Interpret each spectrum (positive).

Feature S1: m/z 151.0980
++++, > 50 %: 110.071 [C5H8N3+ (loss of C2H3N)], 111.079, 151.098 [C7H11N4+ precursor] | +++, 15–50 %: 109.076 [C6H9N2+ (loss of CH2N2)], 112.087 [C5H10N3+ (loss of C2HN)], 124.087 [C6H10N3+ (loss of HCN)], 134.072 [C7H8N3+ (loss of NH3)] | ++, 4–15 %: 67.029 [C3H3N2+ (loss of C4H8N2)], 68.050 [C4H6N+ (loss of C3H5N3)], 69.045 [C3H5N2+ (loss of C4H6N2)], 70.065 [C4H8N+ (loss of C3H3N3)], 83.061 [C4H7N2+ (loss of C3H4N2)], 89.060, 93.045 [C5H5N2+ (loss of C2H6N2)], 95.061 [C5H7N2+ (loss of C2H4N2)], 97.076 [C5H9N2+ (loss of C2H2N2)], 111.092 [C6H11N2+ (loss of CN2)], 122.072 [C6H8N3+ (loss of CH3N)]
Best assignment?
The ion is C7H11N4+. RT = 437 s

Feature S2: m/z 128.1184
++++, > 50 %: 111.092 [C6H11N2+ (loss of NH3)] | +++, 15–50 %: 59.061 [C2H7N2+ (loss of C4H7N)], 60.045, 70.065 [C4H8N+ (loss of C2H6N2)], 83.061 [C4H7N2+ (loss of C2H7N)], 85.076 [C4H9N2+ (loss of C2H5N)], 128.118 [C6H14N3+ precursor] | ++, 4–15 %: 84.081 [C5H10N+ (loss of CH4N2)], 86.060, 112.095 | +, ≤ 4 %: 58.066, 68.050, 72.081, 86.071, 87.092, 100.076, 101.071, 111.056
Annotation?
The ion is C6H14N3+. RT = 434 s.
Structure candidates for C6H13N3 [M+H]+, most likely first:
2-(2-methyl-4,5-dihydroimidazol-1-yl)ethanamine, CC1=NCCN1CCN: 0.10
something else: 0.90

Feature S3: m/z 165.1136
++++, > 50 %: 124.087 [C6H10N3+ (loss of C2H3N)] | +++, 15–50 %: 125.082 [C5H9N4+ (loss of C3H4)], 165.114 [C8H13N4+ precursor] | ++, 4–15 %: 83.061 [C4H7N2+ (loss of C4H6N2)], 107.060 [C6H7N2+ (loss of C2H6N2)], 120.081, 122.072 [C6H8N3+ (loss of C2H5N)], 125.071, 148.087 [C8H10N3+ (loss of NH3)] | +, ≤ 4 %: 56.050, 59.061, 97.076, 107.049, 123.067, 123.080, 123.092, 125.095, 149.082
Annotation?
The ion is C8H13N4+. RT = 425 s

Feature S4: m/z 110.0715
++++, > 50 %: 110.071 [C5H8N3+ precursor] | ++, 4–15 %: 68.050 [C4H6N+ (loss of CH2N2)], 69.045 [C3H5N2+ (loss of C2H3N)], 70.066 [C4H8N+ (loss of CN2)], 83.061 [C4H7N2+ (loss of HCN)], 87.004 | +, ≤ 4 %: 56.050 [C3H6N+ (loss of C2H2N2)], 67.030 [C3H3N2+ (loss of C2H5N)], 67.055, 77.999, 82.065, 83.049, 88.004, 91.892, 93.045 [C5H5N2+ (loss of NH3)], 96.010, 96.056 [C4H6N3+ (loss of CH2)], 97.010
Best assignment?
The ion is C5H8N3+. RT = 408 s

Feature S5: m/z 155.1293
++++, > 50 %: 110.071 [C5H8N3+ (loss of C2H7N)] | +++, 15–50 %: 69.045 [C3H5N2+ (loss of C4H10N2)], 114.103 [C5H12N3+ (loss of C2H3N)], 155.129 [C7H15N4+ precursor] | ++, 4–15 %: 70.066 [C4H8N+ (loss of C3H7N3)], 72.081 [C4H10N+ (loss of C3H5N3)], 97.076 [C5H9N2+ (loss of C2H6N2)], 98.071 [C4H8N3+ (loss of C3H7N)], 111.092 [C6H11N2+ (loss of CH4N2)], 112.087 [C5H10N3+ (loss of C2H5N)], 113.107 [C6H13N2+ (loss of CH2N2)], 138.103 [C7H12N3+ (loss of NH3)] | +, ≤ 4 %: 59.061, 98.096, 109.076, 111.075, 114.066, 138.066
Identity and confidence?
The ion is C7H15N4+. RT = 435 s

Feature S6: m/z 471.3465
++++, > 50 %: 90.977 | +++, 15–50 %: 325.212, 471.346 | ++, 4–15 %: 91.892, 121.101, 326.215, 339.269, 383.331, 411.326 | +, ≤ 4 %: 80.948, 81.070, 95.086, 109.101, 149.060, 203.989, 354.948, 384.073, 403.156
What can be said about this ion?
Not annotated. RT = 402 s

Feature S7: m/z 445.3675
++++, > 50 %: 165.091 [C10H13O2+] | +++, 15–50 %: 69.070 [C5H9+] | ++, 4–15 %: 57.070 [C4H9+], 81.070 [C6H9+], 83.086 [C6H11+], 95.086 [C7H11+], 97.101 [C7H13+], 119.086 [C9H11+], 144.081, 149.096 [C10H13O+], 163.112 [C11H15O+], 166.094, 175.112 [C12H15O+], 179.107 [C11H15O2+], 191.107 [C12H15O2+], 205.122 [C13H17O2+], 219.138 [C14H19O2+], 427.356
What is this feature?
The ion is C29H49O3+. Class: Prenol lipids. RT = 426 s

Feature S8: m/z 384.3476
++++, > 50 %: 338.342 [C22H44NO+ (loss of CH2O2)] | +++, 15–50 %: 57.070 [C4H9+], 69.070 [C5H9+], 71.086 [C5H11+], 81.070 [C6H9+], 83.086 [C6H11+], 95.086 [C7H11+], 97.101 [C7H13+], 109.101 [C8H13+], 111.117 [C8H15+], 135.117 [C10H15+], 303.305 [C22H39+ (loss of CH7NO3)], 321.315 [C22H41O+ (loss of CH5NO2)], 339.345 | ++, 4–15 %: 85.101 [C6H13+], 100.076 [C5H10NO+], 111.080 [C7H11O+], 149.132 [C11H17+]
Annotation?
C23H46NO3+; most likely C23H45NO3 as [M+H]+. No structure assigned. RT = 422 s

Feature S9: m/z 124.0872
++++, > 50 %: 124.087 [C6H10N3+ precursor] | ++, 4–15 %: 83.061 [C4H7N2+ (loss of C2H3N)] | +, ≤ 4 %: 81.045 [C4H5N2+ (loss of C2H5N)], 84.045, 97.076 [C5H9N2+ (loss of HCN)], 107.061 [C6H7N2+ (loss of NH3)]
Best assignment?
The ion is C6H10N3+. RT = 420 s

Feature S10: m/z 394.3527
++++, > 50 %: 89.060, 195.123 [C8H19O5+ (loss of C13H29N)] | +++, 15–50 %: 91.891, 133.086 | ++, 4–15 %: 57.070 [C4H9+], 71.086 [C5H11+], 85.101 [C6H13+], 86.096, 111.081 [C7H11O+], 149.024, 151.097 [C6H15O4+], 163.147 [C12H19+], 177.112, 231.202, 281.766, 332.073, 338.185, 361.312
Best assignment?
C21H48NO5+; most likely C21H44O5 as [M+NH4]+. No structure assigned. Class: Organooxygen compounds. RT = 405 s.
Structure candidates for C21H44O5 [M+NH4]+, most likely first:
2-[2-[2-(2-tridecoxyethoxy)ethoxy]ethoxy]ethanol, CCCCCCCCCCCCCOCCOCCOCCOCCO: 0.13
2-[2-[2-(2-tridecan-7-yloxyethoxy)ethoxy]ethoxy]ethanol, CCCCCCC(CCCCCC)OCCOCCOCCOCCO: 0.06
CCCCCCCCCCCC(C)OCCOCCOCCOCCO (in silico): 0.04
something else: 0.77

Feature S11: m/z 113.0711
++++, > 50 %: 113.071 [C5H9N2O+ precursor] | +++, 15–50 %: 69.045 [C3H5N2+ (loss of C2H4O)] | ++, 4–15 %: 58.066 [C3H8N+ (loss of C2HNO)], 70.066 [C4H8N+ (loss of HNCO)], 71.061 [C3H7N2+ (loss of C2H2O)], 85.076 [C4H9N2+ (loss of CO)], 95.061 [C5H7N2+ (loss of H2O)], 96.081 | +, ≤ 4 %: 55.055 [C4H7+ (loss of CH2N2O)], 56.050 [C3H6N+ (loss of C2H3NO)], 59.061 [C2H7N2+ (loss of C3H2O)], 68.050 [C4H6N+ (loss of CH3NO)], 70.048, 72.081, 79.055, 83.061 [C4H7N2+ (loss of CH2O)], 96.045, 97.076
What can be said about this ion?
C5H9N2O+; most likely C5H8N2O as [M+H]+. No structure assigned. RT = 413 s.
Structure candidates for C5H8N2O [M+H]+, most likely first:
OCCn1ccnc1: 0.25
something else: 0.75

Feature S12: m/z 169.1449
++++, > 50 %: 59.061 [C2H7N2+ (loss of C6H10N2)], 111.092 [C6H11N2+ (loss of C2H6N2)], 124.087 [C6H10N3+ (loss of C2H7N)] | +++, 15–50 %: 56.050 [C3H6N+ (loss of C5H11N3)], 83.060 [C4H7N2+ (loss of C4H10N2)], 84.081 [C5H10N+ (loss of C3H7N3)], 85.076 [C4H9N2+ (loss of C4H8N2)], 97.076 [C5H9N2+ (loss of C3H8N2)], 98.071 [C4H8N3+ (loss of C4H9N)], 100.112 [C6H14N+ (loss of C2H3N3)], 110.071 [C5H8N3+ (loss of C3H9N)], 122.071, 126.103 [C6H12N3+ (loss of C2H5N)], 169.145 [C8H17N4+ precursor] | ++, 4–15 %: 70.065 [C4H8N+ (loss of C4H9N3)], 89.060, 99.092 [C5H11N2+ (loss of C3H6N2)], 125.071
Best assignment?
The ion is C8H17N4+. RT = 436 s

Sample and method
Organism: Homo sapiens
MS platform: Q Exactive
Study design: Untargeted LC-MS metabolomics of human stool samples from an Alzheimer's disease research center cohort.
Material: stool
Dataset: U19 Stanford ADRC Samples
Tags: metabolomics, stool samples
